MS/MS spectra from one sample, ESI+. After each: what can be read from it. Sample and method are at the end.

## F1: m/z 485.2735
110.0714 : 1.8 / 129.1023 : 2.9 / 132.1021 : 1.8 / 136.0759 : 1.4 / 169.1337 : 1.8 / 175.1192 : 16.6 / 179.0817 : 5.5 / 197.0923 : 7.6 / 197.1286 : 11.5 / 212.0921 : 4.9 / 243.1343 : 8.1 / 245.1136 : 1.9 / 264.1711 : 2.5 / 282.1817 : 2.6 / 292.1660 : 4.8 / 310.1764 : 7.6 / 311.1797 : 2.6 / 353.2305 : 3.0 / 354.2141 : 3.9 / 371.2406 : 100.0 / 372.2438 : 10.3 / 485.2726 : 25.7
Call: Unknown. Observed at 120 s.

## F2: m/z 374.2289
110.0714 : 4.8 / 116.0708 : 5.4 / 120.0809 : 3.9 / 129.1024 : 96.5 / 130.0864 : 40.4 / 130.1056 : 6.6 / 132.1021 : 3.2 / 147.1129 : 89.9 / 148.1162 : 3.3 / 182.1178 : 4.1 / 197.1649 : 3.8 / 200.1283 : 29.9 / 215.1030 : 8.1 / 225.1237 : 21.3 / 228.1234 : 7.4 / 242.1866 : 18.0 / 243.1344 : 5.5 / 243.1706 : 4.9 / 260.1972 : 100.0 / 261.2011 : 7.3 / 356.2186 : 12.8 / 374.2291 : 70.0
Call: C17H32N3O6+; most likely C17H31N3O6 as [M+H]+. No structure assigned. (p = 0.97). Observed at 120 s.
Fragment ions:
  374.2291 = precursor
  356.2186 = C17H30N3O5+ (H2O lost)
  260.1972 = C12H26N3O3+
  243.1706 = C12H23N2O3+
  243.1344 = C11H19N2O4+
  242.1866 = C12H24N3O2+
  228.1234 = C11H18NO4+
  225.1237 = C11H17N2O3+
  215.1030 = C9H15N2O4+
  200.1283 = C10H18NO3+
  182.1178 = C10H16NO2+
  147.1129 = C6H15N2O2+
  130.0864 = C6H12NO2+
  116.0708 = C5H10NO2+
  110.0714 = C5H8N3+

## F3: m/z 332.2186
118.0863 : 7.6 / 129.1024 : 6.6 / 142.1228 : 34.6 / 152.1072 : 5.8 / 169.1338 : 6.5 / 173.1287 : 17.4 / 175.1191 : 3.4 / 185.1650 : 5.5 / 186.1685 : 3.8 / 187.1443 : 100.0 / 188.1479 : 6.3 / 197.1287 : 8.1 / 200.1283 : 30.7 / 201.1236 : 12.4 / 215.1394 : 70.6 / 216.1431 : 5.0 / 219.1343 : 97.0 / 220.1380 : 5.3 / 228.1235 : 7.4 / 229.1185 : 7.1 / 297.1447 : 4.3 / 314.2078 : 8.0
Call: C15H30N3O5+; most likely C15H29N3O5 as [M+H]+. No structure assigned. Likely class: Polypeptides. (p = 0.99). Observed at 122 s.
Fragment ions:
  314.2078 = C15H28N3O4+ (H2O lost)
  229.1185 = C10H17N2O4+
  228.1235 = C11H18NO4+
  219.1343 = C9H19N2O4+
  215.1394 = C10H19N2O3+
  201.1236 = C9H17N2O3+
  200.1283 = C10H18NO3+
  197.1287 = C10H17N2O2+
  187.1443 = C9H19N2O2+
  185.1650 = C10H21N2O+
  173.1287 = C8H17N2O2+
  169.1338 = C9H17N2O+
  152.1072 = C9H14NO+
  142.1228 = C8H16NO+
  118.0863 = C5H12NO2+
Possible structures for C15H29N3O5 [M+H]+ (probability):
  Leu-Thr-Val, CC(C)CC(N)C(=O)NC(C(=O)NC(C(=O)O)C(C)C)C(C)O 0.18
  Ile-Thr-Val, CCC(C)C(N)C(=O)NC(C(=O)NC(C(=O)O)C(C)C)C(C)O 0.09
  something else 0.73

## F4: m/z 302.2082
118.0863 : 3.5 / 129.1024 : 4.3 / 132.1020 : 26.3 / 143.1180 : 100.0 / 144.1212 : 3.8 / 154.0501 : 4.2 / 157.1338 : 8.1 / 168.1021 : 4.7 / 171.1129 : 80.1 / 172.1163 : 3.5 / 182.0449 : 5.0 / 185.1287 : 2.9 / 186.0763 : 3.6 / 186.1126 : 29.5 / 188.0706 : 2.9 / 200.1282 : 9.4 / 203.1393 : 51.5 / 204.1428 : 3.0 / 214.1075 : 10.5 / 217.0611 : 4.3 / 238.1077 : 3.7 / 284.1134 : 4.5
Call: C14H28N3O4+; most likely C14H27N3O4 as [M+H]+. No structure assigned. (p = 0.95). Observed at 123 s.
Fragment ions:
  214.1075 = C10H16NO4+ (C4H12N2 lost)
  203.1393 = C9H19N2O3+ (C5H9NO lost)
  200.1282 = C10H18NO3+
  186.1126 = C9H16NO3+
  171.1129 = C8H15N2O2+
  168.1021 = C9H14NO2+
  157.1338 = C8H17N2O+
  154.0501 = C7H8NO3+
  143.1180 = C7H15N2O+
  132.1020 = C6H14NO2+
Possible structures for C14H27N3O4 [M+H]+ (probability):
  Val-Ala-Ile, CCC(C)C(NC(=O)C(C)NC(=O)C(N)C(C)C)C(=O)O 0.12
  Val-Ala-Leu, CC(C)CC(NC(=O)C(C)NC(=O)C(N)C(C)C)C(=O)O 0.09
  something else 0.79

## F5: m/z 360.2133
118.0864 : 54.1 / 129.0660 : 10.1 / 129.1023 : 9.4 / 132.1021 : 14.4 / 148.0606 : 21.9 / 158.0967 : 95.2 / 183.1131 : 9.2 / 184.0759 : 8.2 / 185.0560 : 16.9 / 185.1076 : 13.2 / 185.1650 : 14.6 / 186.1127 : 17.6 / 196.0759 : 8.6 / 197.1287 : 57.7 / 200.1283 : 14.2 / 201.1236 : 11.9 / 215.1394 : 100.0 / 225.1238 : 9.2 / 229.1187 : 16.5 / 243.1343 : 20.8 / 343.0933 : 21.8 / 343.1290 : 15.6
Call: C16H30N3O6+; most likely C16H29N3O6 as [M+H]+. No structure assigned. (p = 0.98). Observed at 124 s.
Fragment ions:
  243.1343 = C11H19N2O4+
  229.1187 = C10H17N2O4+
  225.1238 = C11H17N2O3+
  215.1394 = C10H19N2O3+
  201.1236 = C9H17N2O3+
  200.1283 = C10H18NO3+
  197.1287 = C10H17N2O2+
  196.0759 = C13H10NO+
  186.1127 = C9H16NO3+
  185.1650 = C10H21N2O+
  185.1076 = C12H13N2+
  185.0560 = C7H9N2O4+
  184.0759 = C12H10NO+
  183.1131 = C9H15N2O2+
  158.0967 = C11H12N+
  148.0606 = C5H10NO4+
  132.1021 = C6H14NO2+
  129.0660 = C5H9N2O2+
  118.0864 = C5H12NO2+

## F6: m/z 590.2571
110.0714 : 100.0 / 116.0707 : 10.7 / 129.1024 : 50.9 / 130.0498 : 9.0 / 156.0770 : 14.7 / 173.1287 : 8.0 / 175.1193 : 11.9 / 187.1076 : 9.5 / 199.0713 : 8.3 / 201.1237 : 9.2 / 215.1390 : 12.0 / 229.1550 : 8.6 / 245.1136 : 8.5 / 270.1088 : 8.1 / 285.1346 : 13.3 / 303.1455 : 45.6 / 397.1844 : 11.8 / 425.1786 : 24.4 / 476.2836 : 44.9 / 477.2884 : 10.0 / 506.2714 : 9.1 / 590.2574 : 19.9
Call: C26H36N7O9+; most likely C26H35N7O9 as [M+H]+. No structure assigned. Likely class: Polypeptides. (p = 0.94). Observed at 124 s.
Fragment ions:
  590.2574 = precursor
  506.2714 = C23H36N7O6+ (C3O3 lost)
  425.1786 = C17H25N6O7+
  397.1844 = C16H25N6O6+
  303.1455 = C15H19N4O3+
  270.1088 = C11H16N3O5+
  245.1136 = C10H17N2O5+
  229.1550 = C11H21N2O3+
  215.1390 = C10H19N2O3+
  201.1237 = C9H17N2O3+
  199.0713 = C8H11N2O4+
  187.1076 = C8H15N2O3+
  175.1193 = C6H15N4O2+
  173.1287 = C8H17N2O2+
  156.0770 = C6H10N3O2+
  130.0498 = C5H8NO3+
  116.0707 = C5H10NO2+
  110.0714 = C5H8N3+
Possible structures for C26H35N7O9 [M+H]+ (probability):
  CC(NC(=O)C(CO)NC(=O)C(N)CCC(=O)O)C(=O)NC(Cc1cnc[nH]1)C(=O)NC(Cc1ccccc1)C(=O)O (in silico) 0.21
  something else 0.79

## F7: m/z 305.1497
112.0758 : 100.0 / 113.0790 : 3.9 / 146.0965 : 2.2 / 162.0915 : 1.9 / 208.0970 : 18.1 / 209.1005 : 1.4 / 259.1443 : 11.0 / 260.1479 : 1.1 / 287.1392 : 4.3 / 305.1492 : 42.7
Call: Composition C16H21N2O4+; not identified further. Likely class: Carboxylic acids and derivatives. Possibly formed in the source. (p = 0.98). Observed at 125 s.
Fragment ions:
  305.1492 = precursor
  287.1392 = C16H19N2O3+ (H2O lost)
  259.1443 = C15H19N2O2+ (CH2O2 lost)
  208.0970 = C11H14NO3+ (C5H7NO lost)
  112.0758 = C6H10NO+

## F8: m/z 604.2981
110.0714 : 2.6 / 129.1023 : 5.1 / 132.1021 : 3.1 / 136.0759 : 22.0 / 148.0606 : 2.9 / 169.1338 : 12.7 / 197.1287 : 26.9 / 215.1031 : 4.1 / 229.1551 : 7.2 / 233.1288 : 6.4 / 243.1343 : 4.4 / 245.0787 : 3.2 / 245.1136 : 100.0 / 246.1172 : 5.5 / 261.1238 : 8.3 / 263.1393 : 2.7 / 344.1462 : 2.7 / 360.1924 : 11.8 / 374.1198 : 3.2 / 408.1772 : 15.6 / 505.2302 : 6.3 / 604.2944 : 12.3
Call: C29H42N5O9+; most likely C29H41N5O9 as [M+H]+. No structure assigned. Likely class: Polypeptides. (p = 0.99). Observed at 126 s.
Fragment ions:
  604.2944 = precursor
  505.2302 = C24H33N4O8+ (C5H9NO lost)
  408.1772 = C19H26N3O7+
  360.1924 = C19H26N3O4+
  261.1238 = C14H17N2O3+
  245.1136 = C10H17N2O5+
  243.1343 = C11H19N2O4+
  233.1288 = C13H17N2O2+
  229.1551 = C11H21N2O3+
  215.1031 = C9H15N2O4+
  197.1287 = C10H17N2O2+
  169.1338 = C9H17N2O+
  136.0759 = C8H10NO+
Possible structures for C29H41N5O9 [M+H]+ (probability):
  CC(C)C(N)C(=O)N1CCCC1C(=O)NC(Cc1ccc(O)cc1)C(=O)N1CCCC1C(=O)NC(CCC(=O)O)C(=O)O (in silico) 0.22
  something else 0.78

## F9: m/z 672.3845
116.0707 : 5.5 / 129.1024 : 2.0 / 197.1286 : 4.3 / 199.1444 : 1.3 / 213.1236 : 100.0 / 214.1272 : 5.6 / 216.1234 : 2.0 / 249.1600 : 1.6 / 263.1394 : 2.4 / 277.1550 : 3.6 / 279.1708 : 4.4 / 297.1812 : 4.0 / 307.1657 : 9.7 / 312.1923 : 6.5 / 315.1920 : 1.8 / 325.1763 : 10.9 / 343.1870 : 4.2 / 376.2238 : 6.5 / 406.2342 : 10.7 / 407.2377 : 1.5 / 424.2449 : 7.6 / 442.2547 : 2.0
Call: Unknown. Observed at 126 s.

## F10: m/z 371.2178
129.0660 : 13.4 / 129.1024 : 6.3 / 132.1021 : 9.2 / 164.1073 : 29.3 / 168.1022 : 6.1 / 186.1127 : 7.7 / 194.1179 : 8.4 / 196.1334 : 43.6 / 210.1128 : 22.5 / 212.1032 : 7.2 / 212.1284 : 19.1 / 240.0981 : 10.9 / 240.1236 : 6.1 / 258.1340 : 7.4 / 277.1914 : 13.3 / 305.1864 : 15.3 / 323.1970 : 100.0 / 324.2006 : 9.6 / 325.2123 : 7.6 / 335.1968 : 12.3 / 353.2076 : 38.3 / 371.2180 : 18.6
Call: Composition C18H31N2O6+; not identified further. Likely class: Carboxylic acids and derivatives. (p = 0.99). Observed at 127 s.
Fragment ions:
  371.2180 = precursor
  353.2076 = C18H29N2O5+ (H2O lost)
  335.1968 = C18H27N2O4+ (2 H2O lost)
  325.2123 = C17H29N2O4+ (CH2O2 lost)
  323.1970 = C17H27N2O4+ (CH4O2 lost)
  305.1864 = C17H25N2O3+ (CH6O3 lost)
  277.1914 = C16H25N2O2+ (C2H6O4 lost)
  258.1340 = C12H20NO5+
  240.1236 = C12H18NO4+
  212.1284 = C11H18NO3+
  210.1128 = C11H16NO3+
  196.1334 = C11H18NO2+
  194.1179 = C11H16NO2+
  186.1127 = C9H16NO3+
  168.1022 = C9H14NO2+
  164.1073 = C10H14NO+
  132.1021 = C6H14NO2+
  129.0660 = C5H9N2O2+

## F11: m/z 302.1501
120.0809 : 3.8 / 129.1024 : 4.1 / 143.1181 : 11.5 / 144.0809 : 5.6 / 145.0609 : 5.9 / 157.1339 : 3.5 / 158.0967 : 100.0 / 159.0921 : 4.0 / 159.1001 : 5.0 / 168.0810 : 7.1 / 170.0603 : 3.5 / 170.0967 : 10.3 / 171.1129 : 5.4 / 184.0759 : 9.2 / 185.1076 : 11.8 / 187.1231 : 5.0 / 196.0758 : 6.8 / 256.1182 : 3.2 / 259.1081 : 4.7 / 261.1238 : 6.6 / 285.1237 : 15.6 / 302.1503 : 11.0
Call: C16H20N3O3+; most likely C16H19N3O3 as [M+H]+. No structure assigned. (p = 0.99). Observed at 127 s.
Fragment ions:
  302.1503 = precursor
  285.1237 = C16H17N2O3+ (NH3 lost)
  261.1238 = C14H17N2O3+ (C2H3N lost)
  259.1081 = C14H15N2O3+ (C2H5N lost)
  196.0758 = C13H10NO+
  187.1231 = C12H15N2+
  185.1076 = C12H13N2+
  184.0759 = C12H10NO+
  171.1129 = C8H15N2O2+
  170.0967 = C12H12N+
  168.0810 = C12H10N+
  159.0921 = C10H11N2+
  158.0967 = C11H12N+
  145.0609 = C5H9N2O3+
  144.0809 = C10H10N+
  143.1181 = C7H15N2O+
Possible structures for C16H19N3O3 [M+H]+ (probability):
  CC(NC(=O)C1Cc2c([nH]c3ccccc23)C(C)N1)C(=O)O (in silico) 0.16
  something else 0.84

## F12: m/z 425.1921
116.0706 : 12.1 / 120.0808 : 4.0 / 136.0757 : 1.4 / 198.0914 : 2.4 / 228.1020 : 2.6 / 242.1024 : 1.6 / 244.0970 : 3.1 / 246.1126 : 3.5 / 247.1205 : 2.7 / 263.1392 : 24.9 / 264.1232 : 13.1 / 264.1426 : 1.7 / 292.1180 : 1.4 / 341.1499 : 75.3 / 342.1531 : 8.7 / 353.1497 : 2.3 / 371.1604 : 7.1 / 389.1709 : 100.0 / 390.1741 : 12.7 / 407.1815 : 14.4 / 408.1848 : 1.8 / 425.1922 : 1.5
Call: C20H29N2O8+; most likely C20H28N2O8 as [M+H]+. No structure assigned. (p = 0.98). Observed at 128 s.
Fragment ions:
  425.1922 = precursor
  407.1815 = C20H27N2O7+ (H2O lost)
  389.1709 = C20H25N2O6+ (2 H2O lost)
  371.1604 = C20H23N2O5+ (3 H2O lost)
  341.1499 = C19H21N2O4+ (CH8O4 lost)
  264.1232 = C14H18NO4+
  263.1392 = C14H19N2O3+
  116.0706 = C5H10NO2+
Possible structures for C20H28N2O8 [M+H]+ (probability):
  O=C(CNC(Cc1ccccc1)C(=O)N1CCCC1C(=O)O)C(O)C(O)C(O)CO (in silico) 0.16
  O=C(O)C1CCCN1C(=O)C(Cc1ccccc1)NCC1(O)OC(CO)C(O)C1O (in silico) 0.03
  something else 0.81

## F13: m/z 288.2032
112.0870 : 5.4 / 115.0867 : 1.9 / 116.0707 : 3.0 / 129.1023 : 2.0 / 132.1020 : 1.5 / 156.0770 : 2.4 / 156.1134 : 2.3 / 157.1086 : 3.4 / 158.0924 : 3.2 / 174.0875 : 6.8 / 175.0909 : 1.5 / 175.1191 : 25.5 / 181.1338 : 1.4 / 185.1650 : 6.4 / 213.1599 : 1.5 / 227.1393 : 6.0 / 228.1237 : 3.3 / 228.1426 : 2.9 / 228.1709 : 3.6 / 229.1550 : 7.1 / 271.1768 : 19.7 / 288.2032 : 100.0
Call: Composition C12H26N5O3+; not identified further. Likely class: Carboxylic acids and derivatives. (p = 1.00). Observed at 129 s.
Fragment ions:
  288.2032 = precursor
  271.1768 = C12H23N4O3+ (NH3 lost)
  229.1550 = C11H21N2O3+ (CH5N3 lost)
  228.1709 = C11H22N3O2+ (CH4N2O lost)
  227.1393 = C11H19N2O3+ (CH7N3 lost)
  213.1599 = C11H21N2O2+ (CH5N3O lost)
  185.1650 = C10H21N2O+
  181.1338 = C10H17N2O+
  175.1191 = C6H15N4O2+
  174.0875 = C6H12N3O3+
  158.0924 = C6H12N3O2+
  157.1086 = C6H13N4O+
  156.1134 = C7H14N3O+
  156.0770 = C6H10N3O2+
  132.1020 = C6H14NO2+
  116.0707 = C5H10NO2+
  115.0867 = C5H11N2O+
  112.0870 = C5H10N3+

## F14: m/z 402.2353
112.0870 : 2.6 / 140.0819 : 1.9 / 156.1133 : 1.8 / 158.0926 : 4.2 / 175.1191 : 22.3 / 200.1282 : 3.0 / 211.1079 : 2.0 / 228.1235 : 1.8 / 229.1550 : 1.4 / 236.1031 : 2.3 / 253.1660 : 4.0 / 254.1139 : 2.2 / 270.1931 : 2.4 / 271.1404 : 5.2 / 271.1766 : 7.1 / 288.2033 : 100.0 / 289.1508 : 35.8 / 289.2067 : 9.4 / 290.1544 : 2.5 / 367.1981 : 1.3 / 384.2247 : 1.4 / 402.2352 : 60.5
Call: Ion formula probably C17H32N5O6+. (p = 0.76). Observed at 129 s.
Fragment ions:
  402.2352 = precursor
  289.1508 = C11H21N4O5+
  288.2033 = C12H26N5O3+
  271.1766 = C12H23N4O3+
  271.1404 = C11H19N4O4+
  175.1191 = C6H15N4O2+
  158.0926 = C6H12N3O2+

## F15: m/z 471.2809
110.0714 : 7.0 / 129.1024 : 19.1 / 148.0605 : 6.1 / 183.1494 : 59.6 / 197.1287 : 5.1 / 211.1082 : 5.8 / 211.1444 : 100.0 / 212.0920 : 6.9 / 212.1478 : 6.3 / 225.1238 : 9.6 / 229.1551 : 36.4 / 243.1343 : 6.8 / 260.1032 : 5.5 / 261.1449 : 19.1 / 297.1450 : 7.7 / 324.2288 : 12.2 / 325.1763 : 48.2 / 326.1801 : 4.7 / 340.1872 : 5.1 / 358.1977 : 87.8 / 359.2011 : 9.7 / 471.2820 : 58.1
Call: C22H39N4O7+; most likely C22H38N4O7 as [M+H]+. No structure assigned. Likely class: Polypeptides. (p = 0.95). Observed at 130 s.
Fragment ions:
  471.2820 = precursor
  358.1977 = C16H28N3O6+
  340.1872 = C16H26N3O5+
  325.1763 = C16H25N2O5+
  324.2288 = C17H30N3O3+
  297.1450 = C14H21N2O5+
  261.1449 = C11H21N2O5+
  243.1343 = C11H19N2O4+
  229.1551 = C11H21N2O3+
  225.1238 = C11H17N2O3+
  212.0920 = C10H14NO4+
  211.1444 = C11H19N2O2+
  211.1082 = C10H15N2O3+
  197.1287 = C10H17N2O2+
  183.1494 = C10H19N2O+
  148.0605 = C5H10NO4+
  110.0714 = C5H8N3+

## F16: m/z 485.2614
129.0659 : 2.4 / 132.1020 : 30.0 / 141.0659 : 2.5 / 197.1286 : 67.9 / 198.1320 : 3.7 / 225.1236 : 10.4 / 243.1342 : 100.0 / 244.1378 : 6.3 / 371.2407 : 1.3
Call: Composition C22H37N4O8+; not identified further. (p = 0.98). Observed at 130 s.
Fragment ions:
  243.1342 = C11H19N2O4+
  225.1236 = C11H17N2O3+
  197.1286 = C10H17N2O2+
  132.1020 = C6H14NO2+

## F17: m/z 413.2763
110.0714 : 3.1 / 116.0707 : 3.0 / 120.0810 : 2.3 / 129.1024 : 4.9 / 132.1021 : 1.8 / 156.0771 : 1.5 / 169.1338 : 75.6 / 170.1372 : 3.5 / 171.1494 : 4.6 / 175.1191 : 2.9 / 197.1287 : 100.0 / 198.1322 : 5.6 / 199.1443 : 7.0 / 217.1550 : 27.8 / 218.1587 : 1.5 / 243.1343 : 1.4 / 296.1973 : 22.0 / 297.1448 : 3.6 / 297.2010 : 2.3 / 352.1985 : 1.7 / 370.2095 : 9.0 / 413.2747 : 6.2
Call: C20H37N4O5+; most likely C20H36N4O5 as [M+H]+. No structure assigned. Likely class: Polypeptides. (p = 1.00). Observed at 131 s.
Fragment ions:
  413.2747 = precursor
  296.1973 = C15H26N3O3+
  217.1550 = C10H21N2O3+
  199.1443 = C10H19N2O2+
  197.1287 = C10H17N2O2+
  171.1494 = C9H19N2O+
  169.1338 = C9H17N2O+
Possible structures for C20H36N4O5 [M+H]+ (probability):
  CC(C)C(NC(=O)C(NC(=O)C(NC(=O)C1CCCN1)C(C)C)C(C)C)C(=O)O (in silico) 0.19
  something else 0.81

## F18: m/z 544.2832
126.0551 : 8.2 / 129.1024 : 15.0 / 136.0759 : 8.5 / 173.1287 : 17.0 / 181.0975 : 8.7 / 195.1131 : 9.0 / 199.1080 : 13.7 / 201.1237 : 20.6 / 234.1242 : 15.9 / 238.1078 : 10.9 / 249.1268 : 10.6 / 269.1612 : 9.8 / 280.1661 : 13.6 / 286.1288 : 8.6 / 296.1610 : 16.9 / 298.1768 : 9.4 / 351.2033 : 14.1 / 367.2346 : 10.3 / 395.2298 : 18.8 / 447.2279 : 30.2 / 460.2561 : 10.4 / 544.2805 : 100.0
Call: C24H42N5O7S+; most likely C24H41N5O7S as [M+H]+. No structure assigned. (p = 0.99). Observed at 131 s.
Fragment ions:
  544.2805 = precursor
  460.2561 = C23H34N5O5+ (CH8O2S lost)
  447.2279 = C19H35N4O6S+ (C5H7NO lost)
  395.2298 = C19H31N4O5+
  367.2346 = C18H31N4O4+
  351.2033 = C17H27N4O4+
  298.1768 = C14H24N3O4+
  296.1610 = C14H22N3O4+
  286.1288 = C13H20NO6+
  280.1661 = C14H22N3O3+
  269.1612 = C12H21N4O3+
  238.1078 = C12H16NO4+
  234.1242 = C12H16N3O2+
  201.1237 = C9H17N2O3+
  199.1080 = C9H15N2O3+
  195.1131 = C10H15N2O2+
  181.0975 = C9H13N2O2+
  173.1287 = C8H17N2O2+
  136.0759 = C8H10NO+
  126.0551 = C6H8NO2+
Possible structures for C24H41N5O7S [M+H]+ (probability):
  CSCCC(NC(=O)C(NC(=O)C(NC(=O)C1CCCN1C(=O)C1CCCN1)C(C)O)C(C)C)C(=O)O (in silico) 0.16
  something else 0.84

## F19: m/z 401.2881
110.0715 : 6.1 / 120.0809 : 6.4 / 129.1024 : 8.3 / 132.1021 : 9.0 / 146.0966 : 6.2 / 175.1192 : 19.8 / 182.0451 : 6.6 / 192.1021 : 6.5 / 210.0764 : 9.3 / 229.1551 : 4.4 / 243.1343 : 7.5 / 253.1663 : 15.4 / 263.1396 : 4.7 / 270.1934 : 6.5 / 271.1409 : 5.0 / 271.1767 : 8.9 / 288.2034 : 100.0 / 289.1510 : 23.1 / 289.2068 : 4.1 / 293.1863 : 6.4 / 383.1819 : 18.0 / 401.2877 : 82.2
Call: C18H37N6O4+; most likely C18H36N6O4 as [M+H]+. No structure assigned. (p = 0.91). Observed at 132 s.
Fragment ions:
  401.2877 = precursor
  293.1863 = C16H25N2O3+
  288.2034 = C12H26N5O3+
  271.1767 = C12H23N4O3+
  271.1409 = C11H19N4O4+
  270.1934 = C12H24N5O2+
  253.1663 = C12H21N4O2+
  243.1343 = C11H19N2O4+
  229.1551 = C11H21N2O3+
  210.0764 = C10H12NO4+
  192.1021 = C11H14NO2+
  182.0451 = C8H8NO4+
  175.1192 = C6H15N4O2+
  146.0966 = C10H12N+
  132.1021 = C6H14NO2+
  110.0715 = C5H8N3+

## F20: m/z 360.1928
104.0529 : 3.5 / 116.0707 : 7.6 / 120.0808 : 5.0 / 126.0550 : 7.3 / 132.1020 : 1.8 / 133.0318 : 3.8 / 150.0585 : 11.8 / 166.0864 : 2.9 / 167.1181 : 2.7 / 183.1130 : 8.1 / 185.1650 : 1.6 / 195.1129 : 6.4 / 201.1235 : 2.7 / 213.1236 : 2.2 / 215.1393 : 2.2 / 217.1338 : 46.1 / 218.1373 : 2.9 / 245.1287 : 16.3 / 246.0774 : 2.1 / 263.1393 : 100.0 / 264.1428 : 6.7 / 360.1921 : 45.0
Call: Composition C19H26N3O4+; not identified further. Possibly formed in the source. (p = 1.00). Observed at 133 s.
Fragment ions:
  360.1921 = precursor
  263.1393 = C14H19N2O3+ (C5H7NO lost)
  245.1287 = C14H17N2O2+
  217.1338 = C13H17N2O+
  195.1129 = C10H15N2O2+
  183.1130 = C9H15N2O2+
  126.0550 = C6H8NO2+
  116.0707 = C5H10NO2+

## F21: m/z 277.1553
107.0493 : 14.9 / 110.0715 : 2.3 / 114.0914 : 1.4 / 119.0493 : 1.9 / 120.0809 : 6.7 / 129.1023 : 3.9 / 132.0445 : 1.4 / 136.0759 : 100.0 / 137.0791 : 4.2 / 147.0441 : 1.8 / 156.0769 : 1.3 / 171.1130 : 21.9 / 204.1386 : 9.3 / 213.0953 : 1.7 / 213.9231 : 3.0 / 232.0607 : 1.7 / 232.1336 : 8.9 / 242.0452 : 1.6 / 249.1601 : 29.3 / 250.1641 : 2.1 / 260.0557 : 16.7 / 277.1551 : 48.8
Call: Composition C15H21N2O3+; not identified further. Likely class: Carboxylic acids and derivatives. (p = 1.00). Observed at 135 s.
Fragment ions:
  277.1551 = precursor
  249.1601 = C14H21N2O2+ (CO lost)
  232.1336 = C14H18NO2+ (CH3NO lost)
  204.1386 = C13H18NO+ (C2H3NO2 lost)
  171.1130 = C8H15N2O2+
  136.0759 = C8H10NO+
  107.0493 = C7H7O+

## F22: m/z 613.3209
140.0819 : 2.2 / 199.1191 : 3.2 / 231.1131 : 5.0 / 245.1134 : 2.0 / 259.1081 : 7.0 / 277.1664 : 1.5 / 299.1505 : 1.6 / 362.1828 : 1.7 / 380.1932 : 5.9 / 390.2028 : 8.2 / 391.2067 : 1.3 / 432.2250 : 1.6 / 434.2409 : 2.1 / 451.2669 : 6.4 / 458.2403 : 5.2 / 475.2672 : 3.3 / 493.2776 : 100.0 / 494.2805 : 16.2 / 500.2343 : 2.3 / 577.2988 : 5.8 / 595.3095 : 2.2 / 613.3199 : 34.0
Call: Not annotated. Observed at 136 s.

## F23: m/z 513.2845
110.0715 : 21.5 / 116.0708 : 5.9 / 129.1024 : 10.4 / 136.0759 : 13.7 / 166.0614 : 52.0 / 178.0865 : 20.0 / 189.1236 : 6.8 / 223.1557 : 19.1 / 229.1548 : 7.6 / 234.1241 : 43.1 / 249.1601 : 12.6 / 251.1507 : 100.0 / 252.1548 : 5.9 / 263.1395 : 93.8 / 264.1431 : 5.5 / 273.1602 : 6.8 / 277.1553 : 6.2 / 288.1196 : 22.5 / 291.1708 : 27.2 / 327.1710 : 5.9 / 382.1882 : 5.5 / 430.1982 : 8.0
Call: C26H37N6O5+; most likely C26H36N6O5 as [M+H]+. No structure assigned. Likely class: Polypeptides. (p = 0.97). Observed at 139 s.
Fragment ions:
  382.1882 = C20H24N5O3+
  327.1710 = C19H23N2O3+
  291.1708 = C16H23N2O3+
  277.1553 = C15H21N2O3+
  273.1602 = C16H21N2O2+
  263.1395 = C14H19N2O3+
  251.1507 = C12H19N4O2+
  249.1601 = C14H21N2O2+
  234.1241 = C12H16N3O2+
  229.1548 = C11H21N2O3+
  223.1557 = C11H19N4O+
  189.1236 = C8H17N2O3+
  178.0865 = C10H12NO2+
  166.0614 = C7H8N3O2+
  136.0759 = C8H10NO+
  116.0708 = C5H10NO2+
  110.0715 = C5H8N3+
Possible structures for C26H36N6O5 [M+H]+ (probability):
  Angiotensin I/II (5-8), CCC(C)C(N)C(=O)NC(Cc1cnc[nH]1)C(=O)N1CCCC1C(=O)NC(Cc1ccccc1)C(=O)O 0.11
  CC(C)CC(N)C(=O)NC(Cc1cnc[nH]1)C(=O)N1CCCC1C(=O)NC(Cc1ccccc1)C(=O)O (in silico) 0.03
  something else 0.86

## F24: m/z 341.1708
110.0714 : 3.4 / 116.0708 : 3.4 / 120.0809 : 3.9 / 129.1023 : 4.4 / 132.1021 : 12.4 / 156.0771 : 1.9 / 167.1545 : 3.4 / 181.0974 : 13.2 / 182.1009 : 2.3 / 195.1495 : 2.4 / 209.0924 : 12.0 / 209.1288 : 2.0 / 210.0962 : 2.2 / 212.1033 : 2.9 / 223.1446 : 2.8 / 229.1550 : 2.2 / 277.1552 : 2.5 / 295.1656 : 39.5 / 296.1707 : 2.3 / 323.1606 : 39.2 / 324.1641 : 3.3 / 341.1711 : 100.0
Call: C16H25N2O6+; most likely C16H24N2O6 as [M+H]+. No structure assigned. (p = 0.77). Observed at 141 s.
Fragment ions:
  341.1711 = precursor
  323.1606 = C16H23N2O5+ (H2O lost)
  295.1656 = C15H23N2O4+ (CH2O2 lost)
  277.1552 = C15H21N2O3+ (CH2O2 + H2O lost)
  229.1550 = C11H21N2O3+
  223.1446 = C12H19N2O2+
  209.1288 = C11H17N2O2+
  209.0924 = C10H13N2O3+
  195.1495 = C11H19N2O+
  181.0974 = C9H13N2O2+
  167.1545 = C10H19N2+
  132.1021 = C6H14NO2+
  116.0708 = C5H10NO2+

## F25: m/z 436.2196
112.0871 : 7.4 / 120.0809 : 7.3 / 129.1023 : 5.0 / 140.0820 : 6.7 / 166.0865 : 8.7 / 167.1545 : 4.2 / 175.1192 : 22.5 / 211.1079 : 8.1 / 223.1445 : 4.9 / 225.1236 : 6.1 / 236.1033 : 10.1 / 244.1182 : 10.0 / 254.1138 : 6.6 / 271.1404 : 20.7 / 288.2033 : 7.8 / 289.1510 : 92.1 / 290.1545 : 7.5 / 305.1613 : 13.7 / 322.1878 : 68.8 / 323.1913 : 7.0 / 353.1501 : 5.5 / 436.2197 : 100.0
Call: C20H30N5O6+; most likely C20H29N5O6 as [M+H]+. No structure assigned. (p = 0.93). Observed at 142 s.
Fragment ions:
  436.2197 = precursor
  322.1878 = C15H24N5O3+
  305.1613 = C15H21N4O3+
  289.1510 = C11H21N4O5+
  288.2033 = C12H26N5O3+
  271.1404 = C11H19N4O4+
  254.1138 = C11H16N3O4+
  244.1182 = C11H18NO5+
  236.1033 = C11H14N3O3+
  225.1236 = C11H17N2O3+
  223.1445 = C12H19N2O2+
  211.1079 = C10H15N2O3+
  175.1192 = C6H15N4O2+
  167.1545 = C10H19N2+
  166.0865 = C9H12NO2+
  140.0820 = C6H10N3O+
  112.0871 = C5H10N3+

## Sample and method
Source: Methylibium sp. YR605
MS platform: Q Exactive
Study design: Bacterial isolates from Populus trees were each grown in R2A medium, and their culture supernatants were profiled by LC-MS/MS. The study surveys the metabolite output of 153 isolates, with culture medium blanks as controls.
Extract: methanol-water (1:1)
Material: culture supernatant
Strain: Methylibium sp. YR605
Method: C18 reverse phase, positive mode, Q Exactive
Medium: R2A
Title: Populus trees 153 microbial isolates
MassIVE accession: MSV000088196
